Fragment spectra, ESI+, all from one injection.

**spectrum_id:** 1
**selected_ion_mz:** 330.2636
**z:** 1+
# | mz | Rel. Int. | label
1 | 81.0689 | 3 | 
2 | 85.0280 | 100 | C4H5O2+
3 | 86.0309 | 6 | 
4 | 95.0845 | 9 | C7H11+
5 | 109.0998 | 4 | C8H13+
6 | 144.1010 | 18 | C7H14NO2+
7 | 271.1898 | 22 | C15H27O4+
8 | 272.1955 | 5 | 
9 | 330.2630 | 51 | C18H36NO4+ (precursor)
$$$$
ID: CAR 11:0, C18H35NO4, [M+H]+; acylcarnitine by its class-specific fragments. RT = 5.6 min

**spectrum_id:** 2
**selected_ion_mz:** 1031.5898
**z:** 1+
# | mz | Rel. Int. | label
1 | 337.2527 | 9 | C24H33O+
2 | 338.2560 | 2 | 
3 | 462.2675 | 100 | 
4 | 463.2708 | 29 | 
5 | 464.2689 | 8 | 
6 | 480.2780 | 53 | 
7 | 481.2811 | 16 | 
8 | 482.2788 | 4 | 
9 | 498.2884 | 40 | 
10 | 499.2918 | 12 | 
11 | 500.2894 | 3 | 
12 | 516.2990 | 16 | 
13 | 517.3018 | 5 | 
14 | 1031.5920 | 14 | C52H91N2O14S2+ (precursor)
$$$$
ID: Ion formula C52H91N2O14S2+; adduct and structure open. RT = 4.5 min

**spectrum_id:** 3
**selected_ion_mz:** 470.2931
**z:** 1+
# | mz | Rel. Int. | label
1 | 107.0855 | 8 | C8H11+
2 | 109.0981 | 9 | 
3 | 121.1020 | 28 | 
4 | 126.0209 | 54 | C2H8NO3S+
5 | 135.1144 | 15 | 
6 | 145.0972 | 7 | 
7 | 147.1157 | 10 | C11H15+
8 | 149.1311 | 14 | C11H17+
9 | 161.1326 | 10 | C12H17+
10 | 163.1103 | 11 | C11H15O+
11 | 163.1475 | 9 | C12H19+
12 | 173.1326 | 8 | C13H17+
13 | 175.1469 | 17 | C13H19+
14 | 189.1644 | 11 | 
15 | 199.1469 | 13 | C15H19+
16 | 201.1642 | 9 | 
17 | 203.1795 | 10 | 
18 | 213.1637 | 11 | C16H21+
19 | 215.1780 | 8 | C16H23+
20 | 217.1594 | 10 | 
21 | 227.1786 | 10 | C17H23+
22 | 231.1761 | 7 | C13H27OS+
23 | 253.1938 | 7 | 
24 | 255.2115 | 7 | 
25 | 276.1252 | 7 | 
26 | 283.2428 | 8 | 
27 | 285.2568 | 79 | C21H33+
28 | 286.2641 | 16 | 
29 | 288.1229 | 9 | 
30 | 309.2569 | 94 | C23H33+
31 | 310.2609 | 24 | 
32 | 327.2693 | 43 | C20H39OS+
33 | 328.2701 | 14 | 
34 | 452.2817 | 100 | C25H42NO4S+
35 | 453.2877 | 35 | 
36 | 454.2806 | 10 | 
$$$$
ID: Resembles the [M+H]+ spectrum of a known compound (CC(CCC(=O)NCCS(=O)(=O)O)C1CCC2C3CCC4CCCCC4(C)C3CC(O)C12C, m/z 484.3091); the precursor differs by -CH2. That gives C25H43NO5S ([M+H]+). Likely change: one CH2 fewer (demethylated form or lower homolog). The scaffold is a hypothesis. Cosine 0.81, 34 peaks. RT = 5.3 min

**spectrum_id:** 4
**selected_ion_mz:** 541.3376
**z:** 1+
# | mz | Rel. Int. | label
1 | 109.0992 | 3 | 
2 | 121.1006 | 5 | C9H13+
3 | 123.1155 | 3 | 
4 | 133.0997 | 4 | 
5 | 135.1164 | 7 | C10H15+
6 | 141.0171 | 19 | C6H5O4+
7 | 147.1156 | 5 | C11H15+
8 | 149.1323 | 14 | C11H17+
9 | 159.0292 | 4 | 
10 | 161.1317 | 7 | C12H17+
11 | 163.1487 | 7 | 
12 | 175.1485 | 11 | 
13 | 177.1647 | 4 | 
14 | 187.1466 | 4 | C14H19+
15 | 189.1622 | 5 | C14H21+
16 | 201.1634 | 15 | C15H21+
17 | 203.1802 | 9 | 
18 | 215.1789 | 18 | C16H23+
19 | 217.1947 | 5 | C16H25+
20 | 229.1931 | 9 | C17H25+
21 | 241.1975 | 4 | 
22 | 243.2112 | 4 | 
23 | 255.2104 | 9 | C19H27+
24 | 285.2570 | 11 | C21H33+
25 | 286.2598 | 4 | 
26 | 309.2559 | 5 | 
27 | 311.2742 | 74 | 
28 | 312.2766 | 20 | 
29 | 321.2584 | 3 | 
30 | 329.2839 | 100 | C23H37O+
31 | 330.2866 | 32 | 
32 | 331.2887 | 3 | 
33 | 341.2794 | 5 | 
34 | 487.3046 | 8 | C29H43O6+
35 | 505.3161 | 5 | C29H45O7+
36 | 538.2518 | 9 | 
$$$$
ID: C29H49O9+; most likely C29H48O9 as [M+H]+. No structure assigned. Class: Steroids and steroid derivatives. RT = 5.5 min

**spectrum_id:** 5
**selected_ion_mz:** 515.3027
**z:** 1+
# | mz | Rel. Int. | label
1 | 109.1010 | 3 | 
2 | 119.0854 | 2 | 
3 | 135.1154 | 2 | 
4 | 145.1006 | 6 | C11H13+
5 | 147.1165 | 3 | 
6 | 157.0997 | 2 | 
7 | 159.1158 | 6 | C12H15+
8 | 199.1475 | 3 | 
9 | 213.1635 | 6 | C16H21+
10 | 215.1798 | 3 | 
11 | 227.1788 | 6 | C17H23+
12 | 241.1942 | 3 | 
13 | 253.1945 | 5 | C19H25+
14 | 254.2002 | 2 | 
15 | 255.2099 | 6 | C19H27+
16 | 291.2311 | 3 | 
17 | 381.3151 | 4 | C24H45OS+
18 | 385.3106 | 3 | 
19 | 397.3107 | 9 | C24H45O2S+
20 | 398.3149 | 3 | 
21 | 399.3257 | 100 | C24H47O2S+
22 | 400.3292 | 30 | 
23 | 401.3340 | 4 | 
24 | 417.3355 | 14 | C27H45O3+
25 | 418.3411 | 4 | 
26 | 464.2835 | 5 | 
$$$$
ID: Ion formula C27H47O7S+; adduct and structure open. Class: Steroids and steroid derivatives. RT = 5.2 min

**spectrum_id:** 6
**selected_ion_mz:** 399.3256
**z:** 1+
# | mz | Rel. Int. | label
1 | 81.0689 | 5 | C6H9+
2 | 95.0844 | 16 | C7H11+
3 | 105.0692 | 11 | C8H9+
4 | 107.0820 | 9 | 
5 | 109.1004 | 10 | C8H13+
6 | 119.0836 | 7 | 
7 | 121.1024 | 7 | 
8 | 123.1137 | 8 | 
9 | 131.0826 | 9 | 
10 | 133.1016 | 16 | 
11 | 135.1185 | 11 | 
12 | 143.0846 | 7 | C11H11+
13 | 145.1003 | 30 | C11H13+
14 | 147.1144 | 15 | 
15 | 157.1001 | 10 | C12H13+
16 | 159.1153 | 33 | C12H15+
17 | 161.1340 | 24 | 
18 | 171.1196 | 11 | 
19 | 172.1180 | 5 | 
20 | 173.1320 | 18 | C13H17+
21 | 175.1445 | 6 | 
22 | 185.1307 | 7 | C14H17+
23 | 187.1472 | 12 | C14H19+
24 | 189.1625 | 5 | C14H21+
25 | 199.1462 | 13 | 
26 | 201.1605 | 10 | 
27 | 213.1634 | 22 | C16H21+
28 | 227.1781 | 21 | C17H23+
29 | 241.1921 | 10 | 
30 | 253.1900 | 9 | 
31 | 254.2022 | 12 | C19H26+•
32 | 255.2097 | 18 | C19H27+
33 | 281.2310 | 6 | 
34 | 291.2296 | 5 | C19H31O2+
35 | 381.3133 | 13 | C27H41O+
36 | 399.3250 | 100 | C27H43O2+ (precursor)
$$$$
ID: Ion formula C27H43O2+; adduct and structure open. Class: Steroids and steroid derivatives. RT = 5.3 min

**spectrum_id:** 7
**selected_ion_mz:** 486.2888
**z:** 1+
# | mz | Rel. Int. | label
1 | 119.0852 | 5 | C9H11+
2 | 121.1000 | 6 | C9H13+
3 | 126.0212 | 24 | C2H8NO3S+
4 | 133.1003 | 7 | C10H13+
5 | 135.1156 | 10 | C10H15+
6 | 145.0997 | 5 | C11H13+
7 | 147.1164 | 12 | C11H15+
8 | 149.1311 | 8 | C11H17+
9 | 159.1167 | 6 | C12H15+
10 | 161.1316 | 10 | C12H17+
11 | 173.1317 | 9 | C13H17+
12 | 175.1471 | 12 | C13H19+
13 | 187.1494 | 6 | 
14 | 199.1480 | 5 | C15H19+
15 | 201.1631 | 17 | C15H21+
16 | 213.1633 | 5 | C16H21+
17 | 215.1429 | 11 | C15H19O+
18 | 215.1774 | 15 | 
19 | 216.1815 | 6 | 
20 | 229.1563 | 6 | 
21 | 231.1729 | 5 | 
22 | 243.1730 | 5 | C17H23O+
23 | 281.2252 | 6 | 
24 | 283.2420 | 58 | C21H31+
25 | 284.2445 | 14 | 
26 | 288.1244 | 6 | C13H22NO4S+
27 | 307.2418 | 18 | C23H31+
28 | 308.2458 | 7 | 
29 | 325.2527 | 63 | 
30 | 326.2555 | 21 | 
31 | 385.3097 | 7 | 
32 | 450.2663 | 100 | C25H40NO4S+
33 | 451.2706 | 34 | 
34 | 452.2688 | 6 | 
35 | 465.2834 | 15 | 
36 | 466.2831 | 5 | 
$$$$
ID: C25H43NO6S, [M+H]+, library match (level 2). SMILES C12C(O)CC3CC(O)CCC3(C)C1CCC1(C)C(C(C)CC(=O)NCCS(=O)(=O)O)CCC21. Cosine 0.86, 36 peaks. RT = 4.8 min

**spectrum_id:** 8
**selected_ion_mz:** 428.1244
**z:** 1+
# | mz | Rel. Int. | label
1 | 97.0286 | 13 | C5H5O2+
2 | 98.0592 | 15 | C5H8NO+
3 | 102.0365 | 5 | C4H8NS+
4 | 118.0315 | 10 | C4H8NOS+
5 | 134.0257 | 12 | C4H8NO2S+
6 | 136.0390 | 7 | C7H6NO2+
7 | 137.0443 | 14 | 
8 | 144.0651 | 100 | C6H10NO3+
9 | 145.0681 | 17 | 
10 | 165.0904 | 5 | C10H13O2+
11 | 178.0564 | 4 | 
12 | 186.0552 | 5 | 
$$$$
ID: C16H22N5O7S+; most likely C16H21N5O7S as [M+H]+. No structure assigned. Class: 5'-deoxyribonucleosides. RT = 1.0 min.
Structure candidates for C16H21N5O7S [M+H]+, most likely first: 22% CC(=O)NC(CCSCC1OC(n2cnc3c(O)ncnc32)C(O)C1O)C(=O)O (in silico); 78% other

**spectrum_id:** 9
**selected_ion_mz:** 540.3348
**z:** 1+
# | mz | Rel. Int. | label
1 | 107.0803 | 6 | 
2 | 109.1010 | 8 | C8H13+
3 | 126.0221 | 27 | C2H8NO3S+
4 | 143.0877 | 7 | C8H15S+
5 | 145.1011 | 16 | C11H13+
6 | 147.1160 | 6 | C11H15+
7 | 149.1342 | 7 | 
8 | 159.1178 | 10 | 
9 | 171.1144 | 8 | 
10 | 173.1326 | 7 | C13H17+
11 | 199.1477 | 12 | C15H19+
12 | 199.9915 | 13 | 
13 | 201.1636 | 12 | C15H21+
14 | 213.1645 | 12 | 
15 | 215.1794 | 10 | C16H23+
16 | 216.1799 | 6 | 
17 | 227.1781 | 9 | C17H23+
18 | 241.1969 | 14 | C15H29S+
19 | 250.1093 | 6 | C10H20NO4S+
20 | 253.1877 | 6 | 
21 | 254.2010 | 7 | 
22 | 255.2122 | 13 | C16H31S+
23 | 256.2184 | 6 | 
24 | 269.1878 | 6 | C19H25O+
25 | 271.2029 | 6 | 
26 | 311.2686 | 16 | 
27 | 329.2811 | 18 | C23H37O+
28 | 361.2901 | 6 | C24H41S+
29 | 379.2977 | 46 | C27H39O+
30 | 380.3023 | 11 | 
31 | 504.3127 | 100 | C29H46NO4S+
32 | 505.3156 | 32 | 
33 | 520.2435 | 18 | 
34 | 522.3311 | 6 | 
35 | 528.2703 | 6 | 
36 | 538.2501 | 59 | 
$$$$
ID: Ion formula C29H50NO6S+; adduct and structure open. Class: Steroids and steroid derivatives. RT = 5.5 min.
Structure candidates for C29H51NO7S [M+H-H2O]+, most likely first: 30% CC(CCCC(C)C1CCC2C3C(O)CC4CC(O)CCC4(C)C3CC(O)C12C)C(=O)NCCS(=O)(=O)O; 3% CC(CCCC(C)C1CCC2C3C(O)CC4CC(O)CC(O)C4(C)C3CCC12C)C(=O)NCCS(=O)(=O)O; 67% other

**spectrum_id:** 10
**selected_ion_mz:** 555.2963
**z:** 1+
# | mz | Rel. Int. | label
1 | 399.3264 | 5 | C24H47O2S+
2 | 439.3187 | 3 | 
3 | 457.3292 | 20 | 
4 | 458.3307 | 5 | 
5 | 475.3388 | 100 | C27H48NaO5+
6 | 476.3434 | 33 | 
7 | 477.3462 | 5 | 
$$$$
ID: Ion formula C27H48NaO8S+; adduct and structure open. Class: Steroids and steroid derivatives. RT = 5.3 min

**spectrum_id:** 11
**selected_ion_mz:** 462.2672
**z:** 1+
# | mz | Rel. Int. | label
1 | 107.0847 | 8 | C8H11+
2 | 119.0850 | 12 | C9H11+
3 | 126.0211 | 69 | C2H8NO3S+
4 | 131.0836 | 7 | 
5 | 133.1001 | 10 | C10H13+
6 | 143.0854 | 8 | C11H11+
7 | 145.1002 | 14 | C11H13+
8 | 147.1164 | 12 | C11H15+
9 | 157.1009 | 12 | C12H13+
10 | 159.1157 | 23 | C12H15+
11 | 161.1319 | 8 | C12H17+
12 | 171.1162 | 9 | C13H15+
13 | 173.1325 | 9 | C13H17+
14 | 183.1170 | 13 | 
15 | 185.1312 | 21 | C14H17+
16 | 199.1474 | 28 | C15H19+
17 | 208.0630 | 41 | C7H14NO4S+
18 | 209.1323 | 30 | C16H17+
19 | 211.1478 | 15 | C16H19+
20 | 213.1638 | 34 | 
21 | 223.1490 | 7 | 
22 | 225.1639 | 17 | 
23 | 227.1423 | 40 | C16H19O+
24 | 227.1783 | 24 | C17H23+
25 | 229.1572 | 10 | C16H21O+
26 | 237.1630 | 8 | 
27 | 241.1575 | 8 | C17H21O+
28 | 241.1950 | 17 | C18H25+
29 | 243.1741 | 8 | C17H23O+
30 | 248.0928 | 8 | C10H18NO4S+
31 | 295.2409 | 13 | 
32 | 319.2419 | 38 | C24H31+
33 | 320.2437 | 11 | 
34 | 337.2527 | 82 | C24H33O+
35 | 338.2539 | 21 | 
36 | 462.2667 | 100 | C26H40NO4S+ (precursor)
$$$$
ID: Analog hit: Taurodeoxycholic acid | CC(CCC(=O)NCCS(=O)(=O)O)C1CCC2C3CCC4CC(O)CCC4(C)C3CC(O)C12C | [M+H-2H2O]+ | delta -2.0157 | -H2. Ion formula C26H40NO4S+. RT = 4.5 min

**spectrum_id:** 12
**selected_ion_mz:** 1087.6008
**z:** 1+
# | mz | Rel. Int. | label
1 | 399.3265 | 32 | C24H47O2S+
2 | 400.3296 | 11 | 
3 | 417.3372 | 41 | C24H49O3S+
4 | 418.3409 | 13 | 
5 | 419.3423 | 5 | 
6 | 435.3466 | 5 | 
7 | 439.3188 | 8 | 
8 | 457.3283 | 51 | 
9 | 458.3321 | 11 | 
10 | 470.3841 | 18 | 
11 | 471.3873 | 12 | 
12 | 472.3986 | 4 | 
13 | 475.3396 | 100 | 
14 | 476.3423 | 33 | 
15 | 477.3476 | 5 | 
16 | 479.2809 | 19 | 
17 | 480.2857 | 7 | 
18 | 481.2777 | 4 | 
19 | 497.2933 | 28 | 
20 | 498.2946 | 13 | 
21 | 499.2986 | 4 | 
22 | 502.2990 | 5 | 
23 | 504.3086 | 4 | 
24 | 515.3041 | 5 | 
25 | 533.3127 | 6 | 
26 | 537.2822 | 7 | 
27 | 550.3392 | 12 | 
28 | 551.3466 | 7 | 
29 | 552.3486 | 5 | 
30 | 555.2954 | 56 | 
31 | 556.3001 | 16 | 
32 | 557.2992 | 8 | 
33 | 571.2720 | 5 | 
34 | 1007.6454 | 20 | C54H96NaO13S+
35 | 1008.6558 | 11 | 
36 | 1087.5996 | 4 | C54H96NaO16S2+ (precursor)
$$$$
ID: Ion formula C54H96NaO16S2+; adduct and structure open. Class: Steroids and steroid derivatives. RT = 5.4 min

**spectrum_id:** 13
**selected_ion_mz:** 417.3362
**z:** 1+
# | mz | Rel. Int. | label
1 | 95.0846 | 6 | C7H11+
2 | 107.0860 | 10 | C8H11+
3 | 109.0999 | 10 | C8H13+
4 | 119.0847 | 7 | C9H11+
5 | 121.0995 | 6 | 
6 | 123.1176 | 3 | 
7 | 131.0857 | 4 | C10H11+
8 | 133.1007 | 10 | C10H13+
9 | 135.1155 | 8 | C10H15+
10 | 143.0841 | 3 | 
11 | 145.1003 | 21 | C11H13+
12 | 147.1161 | 10 | C11H15+
13 | 149.1322 | 7 | C11H17+
14 | 157.1018 | 5 | 
15 | 159.1156 | 17 | C12H15+
16 | 161.1329 | 7 | 
17 | 171.1135 | 4 | 
18 | 173.1299 | 12 | 
19 | 185.1327 | 7 | 
20 | 187.1480 | 5 | C14H19+
21 | 199.1478 | 11 | C15H19+
22 | 201.1640 | 6 | 
23 | 203.1775 | 4 | 
24 | 213.1615 | 16 | 
25 | 215.1798 | 4 | 
26 | 227.1770 | 15 | 
27 | 241.1958 | 9 | 
28 | 253.1963 | 8 | 
29 | 254.2047 | 4 | 
30 | 255.2091 | 22 | C19H27+
31 | 291.2297 | 9 | C19H31O2+
32 | 305.2477 | 7 | 
33 | 381.3179 | 5 | 
34 | 399.3251 | 100 | C27H43O2+
35 | 400.3302 | 34 | 
36 | 417.3372 | 10 | C27H45O3+ (precursor)
$$$$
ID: Ion formula C27H45O3+; adduct and structure open. RT = 5.2 min

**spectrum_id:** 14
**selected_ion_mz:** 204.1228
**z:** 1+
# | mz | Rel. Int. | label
1 | 71.0599 | 4 | 
2 | 82.0638 | 5 | C5H8N+
3 | 84.0796 | 6 | C5H10N+
4 | 85.0282 | 100 | C4H5O2+
5 | 86.0313 | 8 | 
6 | 128.0425 | 3 | 
7 | 128.0694 | 27 | C6H10NO2+
8 | 129.0713 | 3 | 
9 | 144.0999 | 15 | 
10 | 145.0495 | 3 | 
11 | 158.1288 | 9 | 
12 | 168.1027 | 3 | 
13 | 204.1259 | 6 | 
$$$$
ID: Ion formula C9H18NO4+; adduct and structure open. RT = 0.3 min

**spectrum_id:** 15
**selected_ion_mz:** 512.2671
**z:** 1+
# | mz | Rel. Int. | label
1 | 126.0214 | 29 | C2H8NO3S+
2 | 145.1002 | 4 | 
3 | 157.1011 | 4 | 
4 | 171.1174 | 4 | 
5 | 173.0948 | 5 | C12H13O+
6 | 175.1119 | 4 | 
7 | 183.1150 | 6 | C14H15+
8 | 185.1316 | 4 | C14H17+
9 | 197.1319 | 5 | C15H17+
10 | 199.1480 | 12 | C15H19+
11 | 208.0630 | 11 | C7H14NO4S+
12 | 209.1323 | 100 | C16H17+
13 | 210.1356 | 15 | 
14 | 211.1463 | 7 | C16H19+
15 | 223.1480 | 6 | C17H19+
16 | 227.1424 | 18 | C16H19O+
17 | 228.1463 | 4 | 
18 | 293.1912 | 6 | C18H29OS+
19 | 315.2102 | 9 | C24H27+
20 | 323.2335 | 4 | 
21 | 333.2217 | 49 | C21H33OS+
22 | 334.2255 | 14 | 
23 | 335.2351 | 10 | C24H31O+
24 | 337.2523 | 5 | C24H33O+
25 | 351.2318 | 33 | C24H31O2+
26 | 352.2330 | 8 | 
27 | 353.2449 | 5 | C24H33O2+
28 | 369.2438 | 6 | C21H37O3S+
29 | 458.2360 | 13 | C26H36NO4S+
30 | 459.2367 | 5 | 
31 | 460.2509 | 6 | 
32 | 462.2679 | 8 | 
33 | 476.2459 | 28 | C26H38NO5S+
34 | 477.2502 | 8 | 
35 | 478.2596 | 7 | 
36 | 494.2610 | 4 | 
$$$$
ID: C26H42NO7S+; most likely C26H41NO7S as [M+H]+. No structure assigned. Class: Steroids and steroid derivatives. RT = 4.4 min.
Structure candidates for C26H41NO7S [M+H]+, most likely first: 11% CC(CCC(=O)NCCS(=O)(=O)O)C1CCC2C3C(O)CC4=CC(=O)CCC4(C)C3CC(O)C12C (in silico); 89% other

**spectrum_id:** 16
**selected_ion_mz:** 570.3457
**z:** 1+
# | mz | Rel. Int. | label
1 | 126.0205 | 10 | C2H8NO3S+
2 | 133.0997 | 5 | C10H13+
3 | 135.1149 | 5 | 
4 | 143.0831 | 5 | 
5 | 145.0990 | 5 | 
6 | 147.1154 | 8 | C11H15+
7 | 159.1141 | 6 | 
8 | 161.1306 | 6 | 
9 | 173.1322 | 7 | C13H17+
10 | 185.1346 | 5 | C11H21S+
11 | 199.1492 | 6 | 
12 | 201.1615 | 8 | 
13 | 213.1625 | 12 | C16H21+
14 | 225.1651 | 6 | C14H25S+
15 | 227.1788 | 8 | C17H23+
16 | 234.0794 | 5 | 
17 | 251.1808 | 4 | 
18 | 253.1950 | 40 | C19H25+
19 | 254.1980 | 6 | 
20 | 255.2100 | 26 | C19H27+
21 | 256.2142 | 4 | 
22 | 262.1114 | 22 | 
23 | 264.1259 | 6 | 
24 | 281.2263 | 11 | C21H29+
25 | 295.2434 | 10 | C19H35S+
26 | 335.2744 | 34 | C22H39S+
27 | 336.2767 | 7 | 
28 | 363.3050 | 15 | C24H43S+
29 | 391.2999 | 24 | C25H43OS+
30 | 392.3039 | 6 | 
31 | 393.3163 | 6 | 
32 | 516.3143 | 100 | C30H46NO4S+
33 | 517.3166 | 34 | 
34 | 518.3271 | 29 | 
35 | 519.3317 | 5 | 
36 | 534.3278 | 7 | 
$$$$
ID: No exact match. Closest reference: a known compound, CC(CCC(O)C(C)C(=O)NCCS(=O)(=O)O)C1CCC2C3C(O)CC4CC(O)CCC4(C)C3CC(O)C12C ([M+H-H2O]+ 556.3303), shifted by +14.0157 (+CH2). Ion formula C30H52NO7S+. The scaffold is a hypothesis. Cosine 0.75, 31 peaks. RT = 5.6 min

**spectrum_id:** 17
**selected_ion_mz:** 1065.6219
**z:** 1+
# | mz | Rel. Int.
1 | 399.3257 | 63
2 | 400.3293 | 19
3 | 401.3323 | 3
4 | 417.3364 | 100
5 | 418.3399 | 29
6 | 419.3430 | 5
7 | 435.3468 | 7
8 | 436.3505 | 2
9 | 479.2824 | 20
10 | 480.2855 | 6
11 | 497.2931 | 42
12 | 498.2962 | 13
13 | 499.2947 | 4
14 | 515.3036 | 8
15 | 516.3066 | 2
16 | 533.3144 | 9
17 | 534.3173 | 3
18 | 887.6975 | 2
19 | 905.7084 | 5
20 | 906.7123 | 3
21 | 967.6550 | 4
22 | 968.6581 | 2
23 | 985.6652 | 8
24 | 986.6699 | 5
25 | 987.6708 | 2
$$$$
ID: Ion formula C54H97O16S2+; adduct and structure open. Class: Steroids and steroid derivatives. RT = 5.2 min.
Structure candidates for C27H48O8S [2M+H]+, most likely first: 24% 5b-Cyprinol sulfate, CC(CCCC(CO)COS(=O)(=O)O)C1CCC2C3C(O)CC4CC(O)CCC4(C)C3CC(O)C12C; 7% CC(CCCC(CO)COS(=O)(=O)O)C1CCC2C3C(O)CC4CC(O)CCC4(C)C3C(O)CC12C; 3% CC(CCCC(C)(O)COS(=O)(=O)O)C1CCC2C3C(O)CC4CC(O)CCC4(C)C3CC(O)C12C; 66% other

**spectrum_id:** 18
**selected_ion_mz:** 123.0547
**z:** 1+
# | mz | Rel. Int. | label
1 | 78.0335 | 34 | C5H4N+
2 | 79.0400 | 4 | 
3 | 80.0491 | 92 | C5H6N+
4 | 81.0501 | 5 | 
5 | 96.0434 | 29 | C5H6NO+
6 | 97.0507 | 3 | 
7 | 105.0454 | 8 | 
8 | 106.0279 | 3 | 
9 | 123.0543 | 100 | C6H7N2O+ (precursor)
$$$$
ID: C6H6N2O, seen as [M+H]+; assigned to Nicotinamide, NC(=O)c1cccnc1. Class: Pyridines and derivatives. RT = 0.3 min.
Structure candidates for C6H6N2O [M+H]+, most likely first: 91% Nicotinamide, NC(=O)c1cccnc1; 9% other

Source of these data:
Source given for the study: food metagenome
Mass spectrometer: maXis
Method: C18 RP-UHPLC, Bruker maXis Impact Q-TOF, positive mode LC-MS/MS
Material: food and beverage
Extract: ethanol
Study: Global Foodomics dataset 3500
